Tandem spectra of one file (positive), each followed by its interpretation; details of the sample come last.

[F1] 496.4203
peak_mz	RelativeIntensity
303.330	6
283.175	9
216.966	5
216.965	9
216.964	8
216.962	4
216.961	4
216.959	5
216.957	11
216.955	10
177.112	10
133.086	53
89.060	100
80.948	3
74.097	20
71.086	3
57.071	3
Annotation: Ion formula C26H58NO7+; adduct and structure open. Likely class: Organooxygen compounds. Estimated probability 0.96. tR 1939 s.
Annotated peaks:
  283.175 C12H27O7+

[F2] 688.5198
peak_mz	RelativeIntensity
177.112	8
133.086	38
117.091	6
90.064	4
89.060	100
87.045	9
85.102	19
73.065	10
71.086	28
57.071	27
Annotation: Ion C34H74NO12+, likely [M+NH4]+ of C34H70O12; structure open. Likely class: Organooxygen compounds. Estimated probability 0.96. tR 1917 s.
Chance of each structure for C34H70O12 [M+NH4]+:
  CCCCCCCCCCCCOCCOCCOCCOCCOCCOCCOCCOCCOCCOCCOCCO 0.52
  other 0.48
Annotated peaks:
  177.112 C8H17O4+
  133.086 C6H13O3+
  117.091 C6H13O2+
  89.060 C4H9O2+
  87.045 C4H7O2+
  85.102 C6H13+
  73.065 C4H9O+
  71.086 C5H11+
  57.071 C4H9+

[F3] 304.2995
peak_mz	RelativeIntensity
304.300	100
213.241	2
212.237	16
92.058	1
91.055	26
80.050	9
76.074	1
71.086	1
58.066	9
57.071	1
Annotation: Ion formula C21H38N+; adduct and structure open. Estimated probability 1.00. tR 1923 s.
Annotated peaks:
  304.300 C21H38N+ precursor
  212.237 C14H30N+ (C7H8 lost)
  91.055 C7H7+
  80.050 C5H6N+
  58.066 C3H8N+
  57.071 C4H9+

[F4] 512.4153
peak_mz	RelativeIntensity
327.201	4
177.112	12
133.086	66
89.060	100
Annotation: Ion C26H58NO8+, likely [M+NH4]+ of C26H54O8; structure open. Likely class: Organooxygen compounds. Estimated probability 0.93. tR 1991 s.
Chance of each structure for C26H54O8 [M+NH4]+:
  Dodecylheptaglycol, CCCCCCCCCCCCOCCOCCOCCOCCOCCOCCOCCO 0.17
  CCCCCCCCCCC(C)OCCOCCOCCOCCOCCOCCOCCO (in silico) 0.04
  other 0.79
Annotated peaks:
  177.112 C8H17O4+
  133.086 C6H13O3+
  89.060 C4H9O2+

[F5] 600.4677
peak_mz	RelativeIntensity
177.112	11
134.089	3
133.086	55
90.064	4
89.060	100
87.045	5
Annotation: [M+NH4]+ of C30H62O10: Polidocanol, CCCCCCCCCCCCOCCOCCOCCOCCOCCOCCOCCOCCOCCO, or an isomer much like it. Likely class: Organooxygen compounds. Estimated probability 0.98. tR 1983 s.
Chance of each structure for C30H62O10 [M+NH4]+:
  Polidocanol, CCCCCCCCCCCCOCCOCCOCCOCCOCCOCCOCCOCCOCCO 0.44
  other 0.56
Annotated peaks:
  177.112 C8H17O4+
  133.086 C6H13O3+
  89.060 C4H9O2+
  87.045 C4H7O2+

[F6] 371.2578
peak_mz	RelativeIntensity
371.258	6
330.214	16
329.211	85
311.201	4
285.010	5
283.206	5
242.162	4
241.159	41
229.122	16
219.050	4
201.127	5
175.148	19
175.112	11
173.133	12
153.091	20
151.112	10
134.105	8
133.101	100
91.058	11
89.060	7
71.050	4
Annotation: Ion formula C24H35O3+; adduct and structure open. Estimated probability 0.95. tR 2009 s.
Annotated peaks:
  371.258 C24H35O3+ precursor
  311.201 C21H27O2+ (C3H8O lost)
  283.206 C20H27O+ (C4H8O2 lost)
  241.159 C17H21O+ (C7H14O2 lost)
  229.122 C15H17O2+ (C9H18O lost)
  201.127 C14H17O+ (C10H18O2 lost)
  175.148 C13H19+ (C11H16O3 lost)
  175.112 C12H15O+ (C12H20O2 lost)
  173.133 C13H17+ (C11H18O3 lost)
  153.091 C9H13O2+
  151.112 C10H15O+
  133.101 C10H13+
  71.050 C4H7O+

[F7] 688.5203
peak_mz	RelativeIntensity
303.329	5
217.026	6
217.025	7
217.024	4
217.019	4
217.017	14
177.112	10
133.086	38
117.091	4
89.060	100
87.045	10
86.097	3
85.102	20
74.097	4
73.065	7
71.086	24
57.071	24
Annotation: Ion C34H74NO12+, likely [M+NH4]+ of C34H70O12; structure open. Likely class: Organooxygen compounds. Estimated probability 0.94. tR 1948 s.
Chance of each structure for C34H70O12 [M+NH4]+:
  CCCCCCCCCCCCOCCOCCOCCOCCOCCOCCOCCOCCOCCOCCOCCO 0.51
  other 0.49
Annotated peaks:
  217.019 C4H9O10+
  177.112 C8H17O4+
  133.086 C6H13O3+
  89.060 C4H9O2+
  87.045 C4H7O2+
  85.102 C6H13+
  73.065 C4H9O+
  71.086 C5H11+
  57.071 C4H9+

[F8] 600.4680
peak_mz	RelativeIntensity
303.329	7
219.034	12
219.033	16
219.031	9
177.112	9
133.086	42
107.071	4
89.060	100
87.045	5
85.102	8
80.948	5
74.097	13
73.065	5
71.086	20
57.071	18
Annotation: Ion formula C30H66NO10+; adduct and structure open. Likely class: Organooxygen compounds. Estimated probability 1.00. tR 1939 s.
Annotated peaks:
  219.034 C4H11O10+
  177.112 C8H17O4+
  133.086 C6H13O3+
  89.060 C4H9O2+
  87.045 C4H7O2+
  85.102 C6H13+
  73.065 C4H9O+
  71.086 C5H11+
  57.071 C4H9+

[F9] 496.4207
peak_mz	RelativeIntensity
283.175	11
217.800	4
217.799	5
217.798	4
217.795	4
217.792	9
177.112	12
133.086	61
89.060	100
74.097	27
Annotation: Ion formula C26H58NO7+; adduct and structure open. Likely class: Organooxygen compounds. Estimated probability 0.96. tR 1904 s.
Annotated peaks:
  283.175 C12H27O7+

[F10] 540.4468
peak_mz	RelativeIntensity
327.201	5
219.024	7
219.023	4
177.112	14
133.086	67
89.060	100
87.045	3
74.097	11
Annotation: Ion C28H62NO8+, likely [M+NH4]+ of C28H58O8; structure open. Likely class: Organooxygen compounds. Estimated probability 0.92. tR 1905 s.
Chance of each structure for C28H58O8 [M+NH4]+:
  CCCCCCCCCCCCCCOCCOCCOCCOCCOCCOCCOCCO 0.25
  CCCCCCCCCCCCC(C)OCCOCCOCCOCCOCCOCCOCCO (in silico) 0.08
  other 0.67

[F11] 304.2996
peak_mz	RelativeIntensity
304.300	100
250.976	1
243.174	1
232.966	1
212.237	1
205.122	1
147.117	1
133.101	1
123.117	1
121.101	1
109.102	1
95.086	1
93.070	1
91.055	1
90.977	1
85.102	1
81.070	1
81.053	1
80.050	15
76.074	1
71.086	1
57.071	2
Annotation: [M]+ of C21H38N: Cetylpyridinium, CCCCCCCCCCCCCCCC[n+]1ccccc1, or an isomer much like it. Likely class: Pyridines and derivatives. Estimated probability 0.90. tR 1955 s.
Chance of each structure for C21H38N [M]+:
  Cetylpyridinium, CCCCCCCCCCCCCCCC[n+]1ccccc1 0.90
  other 0.10
Annotated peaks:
  304.300 C21H38N+ precursor
  212.237 C14H30N+ (C7H8 lost)
  147.117 C11H15+ (C10H23N lost)
  133.101 C10H13+ (C11H25N lost)
  123.117 C9H15+ (C12H23N lost)
  121.101 C9H13+ (C12H25N lost)
  109.102 C8H13+ (C13H25N lost)
  95.086 C7H11+
  91.055 C7H7+
  85.102 C6H13+
  81.070 C6H9+
  80.050 C5H6N+
  71.086 C5H11+
  57.071 C4H9+

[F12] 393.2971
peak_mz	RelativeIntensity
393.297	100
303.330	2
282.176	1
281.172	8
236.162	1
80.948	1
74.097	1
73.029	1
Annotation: [M+Na]+ of C22H42O4: Di(2-ethylhexyl) adipate, CCCCC(CC)COC(=O)CCCCC(=O)OCC(CC)CCCC, or an isomer much like it. Estimated probability 0.97. tR 1980 s.
Annotated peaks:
  393.297 C22H42NaO4+ precursor
  281.172 C14H26NaO4+ (C8H16 lost)
  73.029 C3H5O2+

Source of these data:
Species: Vipera
Instrument: Q Exactive HF
Study design: Top-down proteomics of venoms from twelve Turkish viper species. Each venom was analysed native and after reduction with TCEP to characterise venom proteoforms including disulfide-bonded ones.
Preparation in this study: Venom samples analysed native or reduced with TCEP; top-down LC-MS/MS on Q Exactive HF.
Treatment: reduced with TCEP
Material: venom
Study: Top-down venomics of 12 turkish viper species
